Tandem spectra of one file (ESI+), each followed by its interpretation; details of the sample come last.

{"id": "F1", "precMz": 690.3669, "z": "1+", "mass_to_charge": [86.0963, 105.0658, 60.0445, 84.0443, 216.0978, 199.1802, 120.0656, 345.1413, 102.0549, 101.0709, 227.1752, 464.1988, 231.0971, 571.3045, 181.0607, 442.2668, 690.3588, 199.0715, 74.0601, 446.1879, 213.0867, 164.0351, 69.0700, 458.2222, 424.2553, 249.1074, 70.0651, 668.8315, 576.1514, 171.0763, 672.3459, 212.1025, 235.0724, 256.0355, 185.1271, 130.0502], "abundance": [100, 27, 23, 22, 16, 14, 10, 10, 8, 8, 8, 7, 6, 6, 5, 5, 5, 5, 5, 5, 4, 4, 4, 4, 3, 3, 3, 3, 3, 3, 3, 3, 3, 2, 2, 2], "annotation": ["C5H12N+", "C3H9N2O2+", "C2H6NO+", "C4H6NO+", "C8H14N3O4+", "C11H23N2O+", "C4H10NO3+", "", "C4H8NO2+", "C4H9N2O+", "C12H23N2O2+", "C17H30N5O10+", "C9H15N2O5+", "", "C8H9N2O3+", "C20H36N5O6+", "C29H52N7O12+ precursor", "C8H11N2O4+", "C3H8NO+", "C17H28N5O9+", "C9H13N2O4+", "", "", "", "", "", "", "", "", "", "", "", "", "", "", ""]}
Annotation: Ion C29H52N7O12+, likely [M+H]+ of C29H51N7O12; structure open. Confidence 0.97. Observed at 3.3 min.

{"id": "F2", "precMz": 524.2354, "z": "1+", "mass_to_charge": [84.0443, 72.0807, 187.1076, 101.0710, 292.1288, 136.0760, 83.0601, 215.1014, 293.1129, 142.0860, 310.1390, 343.1598, 182.0807, 127.0865, 247.1081, 84.0806, 70.0650, 165.0542, 120.0810, 129.1015, 56.0496, 86.0963, 55.0543, 76.0853, 232.1260, 202.0854, 341.6718, 155.1655, 70.9538], "abundance": [100, 79, 76, 69, 42, 38, 32, 31, 31, 26, 26, 25, 20, 19, 17, 16, 16, 13, 13, 11, 11, 10, 8, 8, 7, 7, 7, 7, 5], "annotation": ["C4H6NO+", "C4H10N+", "C8H15N2O3+", "C4H9N2O+", "C14H18N3O4+", "C8H10NO+", "C4H7N2+", "C7H13N5O3+•", "C14H17N2O5+", "C7H12NO2+", "C14H20N3O5+", "C14H23N4O6+ (loss of C9H11NO3)", "C9H12NO3+", "C6H11N2O+", "C13H15N2O3+", "C5H10N+", "C4H8N+", "C9H9O3+", "C8H10N+", "C6H13N2O+", "C3H6N+", "C5H12N+", "C4H7+", "", "", "C12H12NO2+", "", "", ""]}
Annotation: Ion C23H34N5O9+, likely [M+H]+ of C23H33N5O9; structure open. Likely class: Polypeptides. Confidence 1.00. Observed at 3.4 min.
Candidates for C23H33N5O9 [M+H]+, with the chance of each: CC(C)C(NC(=O)C(N)CC(=O)O)C(=O)NC(CCC(N)=O)C(=O)NC(Cc1ccc(O)cc1)C(=O)O (in silico): 0.22 | none of these: 0.78

{"id": "F3", "precMz": 314.2078, "z": "1+", "mass_to_charge": [314.2070, 110.0712, 268.2013, 70.0651, 156.0763, 72.0807, 95.0604, 268.0966, 116.0706, 83.0603, 93.0447, 215.1395, 112.0870, 86.0962, 111.0550, 312.0026, 268.0702, 84.0807, 239.0735, 106.9420], "abundance": [100, 77, 22, 19, 17, 13, 13, 12, 11, 8, 7, 7, 5, 5, 4, 4, 3, 3, 3, 3], "annotation": ["C15H28N3O4+ precursor", "C5H8N3+", "C14H26N3O2+ (loss of CH2O2)", "C4H8N+", "C6H10N3O2+ (loss of C9H18O2)", "C4H10N+", "C5H7N2+", "", "C5H10NO2+ (loss of C10H18N2O2)", "C4H7N2+", "C5H5N2+", "C10H19N2O3+ (loss of C5H9NO)", "C5H10N3+", "C5H12N+", "C5H7N2O+", "", "", "C5H10N+", "", ""]}
Annotation: Tentative composition C15H28N3O4+. Confidence 0.57. Observed at 3.4 min.

{"id": "F4", "precMz": 292.1291, "z": "1+", "mass_to_charge": [188.0705, 205.0970, 146.0599, 60.0446, 292.1280, 246.1232, 132.0805, 159.0914, 144.0805, 130.0648, 115.0501, 118.0648, 170.0602, 164.0425, 70.0652, 85.0398, 229.2302, 72.0807, 86.0963, 177.8018, 181.8499, 56.0280], "abundance": [100, 65, 62, 44, 39, 22, 19, 17, 15, 14, 12, 10, 7, 7, 6, 6, 6, 5, 5, 5, 5, 4], "annotation": ["C11H10NO2+ (loss of C3H8N2O2)", "C11H13N2O2+ (loss of C3H5NO2)", "C9H8NO+ (loss of C5H10N2O3)", "C2H6NO+", "C14H18N3O4+ precursor", "C13H16N3O2+ (loss of CH2O2)", "C9H10N+ (loss of C5H8N2O4)", "C10H11N2+ (loss of C4H7NO4)", "C10H10N+ (loss of C4H8N2O4)", "C9H8N+ (loss of C5H10N2O4)", "C4H7N2O2+ (loss of C10H11NO2)", "C8H8N+ (loss of C6H10N2O4)", "C11H8NO+ (loss of C3H10N2O3)", "", "C4H8N+", "C3H5N2O+", "", "C4H10N+", "C5H12N+", "", "", ""]}
Annotation: Ion formula C14H18N3O4+; adduct and structure open. Likely class: Carboxylic acids and derivatives. Confidence 1.00. May be an in-source fragment of F2. Observed at 3.4 min.

{"id": "F5", "precMz": 633.3089, "z": "1+", "mass_to_charge": [86.0963, 72.0807, 300.1550, 187.0711, 102.0549, 399.2226, 159.0763, 141.0658, 229.1180, 84.0442, 69.0698, 201.1233, 528.2648, 217.0814, 106.0498, 334.1600, 185.1644, 371.2285, 124.0393, 429.1956, 272.1590], "abundance": [100, 25, 25, 18, 15, 12, 11, 10, 8, 8, 6, 6, 5, 5, 5, 5, 4, 4, 4, 3, 2], "annotation": ["C5H12N+", "C4H10N+", "C13H22N3O5+", "C7H11N2O4+", "C4H8NO2+", "", "C6H11N2O3+", "C6H9N2O2+", "C10H17N2O4+", "C4H6NO+", "C5H9+", "C9H17N2O3+", "C23H38N5O9+ (loss of C3H7NO3)", "C8H13N2O5+", "C3H8NO3+", "C13H24N3O7+", "C10H21N2O+", "", "", "", ""]}
Annotation: Ion C26H45N6O12+, likely [M+H]+ of C26H44N6O12; structure open. Confidence 0.98. Observed at 3.5 min.
Candidates for C26H44N6O12 [M+H]+, with the chance of each: CCC(C)C(NC(=O)C(CCC(=O)O)NC(=O)CN)C(=O)NC(C(=O)NC(CCC(=O)O)C(=O)NC(CO)C(=O)O)C(C)C (in silico): 0.15 | none of these: 0.85

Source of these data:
Species: Mus musculus
Instrument: Q Exactive
Project: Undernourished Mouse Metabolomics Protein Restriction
